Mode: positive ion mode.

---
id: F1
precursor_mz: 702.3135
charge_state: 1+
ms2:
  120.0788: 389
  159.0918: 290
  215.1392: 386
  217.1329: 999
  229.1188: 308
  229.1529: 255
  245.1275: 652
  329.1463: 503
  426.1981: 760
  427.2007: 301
Formula C35H40FN9O6 ([M+H]+), rings plus double bonds: 20. No structure assigned. Retention time: 262 s.
Peak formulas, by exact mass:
- 215.1392: C10H19N2O3+
- 217.1329: C13H17N2O+
- 245.1275: C14H17N2O2+

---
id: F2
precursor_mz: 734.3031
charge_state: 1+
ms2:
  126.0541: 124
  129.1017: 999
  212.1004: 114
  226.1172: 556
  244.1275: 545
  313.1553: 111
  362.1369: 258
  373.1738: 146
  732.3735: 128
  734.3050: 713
Formula C35H40FN9O8 ([M+H]+), rings plus double bonds: 20. No structure assigned. Retention time: 175 s.
Peak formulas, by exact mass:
- 126.0541: C6H8NO2+
- 129.1017: C6H13N2O+
- 734.3050: C35H41FN9O8+ precursor

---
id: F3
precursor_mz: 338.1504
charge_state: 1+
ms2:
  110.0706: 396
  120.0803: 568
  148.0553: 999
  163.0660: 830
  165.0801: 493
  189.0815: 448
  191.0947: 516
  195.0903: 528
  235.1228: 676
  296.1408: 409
Likely formula C16H20FN3O4 ([M+H]+, ion C16H21FN3O4+). Class: Oxazinanes. Estimated probability 0.99. Retention time: 202 s.
Peak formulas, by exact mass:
- 110.0706: C5H8N3+
- 120.0803: C8H10N+
- 148.0553: C9H7FN+ (loss of C7H14N2O4)
- 163.0660: C9H8FN2+ (loss of C7H13NO4)
- 189.0815: C11H10FN2+ (loss of C5H11NO4)
- 195.0903: C13H11N2+ (loss of C3H10FNO4)
- 235.1228: C13H16FN2O+ (loss of C3H5NO3)

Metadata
Source: Homo sapiens
Instrument: maXis
Preparation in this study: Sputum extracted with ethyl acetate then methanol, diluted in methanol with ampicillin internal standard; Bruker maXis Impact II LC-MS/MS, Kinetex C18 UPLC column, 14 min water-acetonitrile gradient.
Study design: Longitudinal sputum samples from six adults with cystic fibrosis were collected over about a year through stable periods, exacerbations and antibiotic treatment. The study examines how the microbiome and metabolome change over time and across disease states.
Clinical group: cystic fibrosis
Extract: ethyl acetate and methanol
Method: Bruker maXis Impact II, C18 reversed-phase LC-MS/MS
Material: sputum
Title: Longitudinal CF Sputum Samples
